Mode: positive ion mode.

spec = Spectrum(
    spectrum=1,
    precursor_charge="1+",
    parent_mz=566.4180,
    data={184.0729: (100, "C5H15NO4P+"), 566.4178: (79, "C29H61NO7P+ precursor"), 104.1071: (44, "C5H14NO+"), 563.2655: 31, 282.2791: (26, "C18H36NO+"), 564.2687: 17, 86.0964: (11, "C5H12N+"), 125.0003: (8, "C2H6O4P+"), 283.2826: 6, 185.0760: 6}
)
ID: [M+H]+ of LPC 21:0, C29H60NO7P (rule-based lipid annotation). Elutes at 847 s.

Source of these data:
Source: Pseudoceratina (sponge)
Study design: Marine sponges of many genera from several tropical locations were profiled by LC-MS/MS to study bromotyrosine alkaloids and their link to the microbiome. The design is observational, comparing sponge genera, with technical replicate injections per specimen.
Method: C18 reversed phase, positive ESI, Bruker ImpactII Qq-TOF
Material: frozen sponge tissue
Extract: dichloromethane-methanol (1:1)
Study: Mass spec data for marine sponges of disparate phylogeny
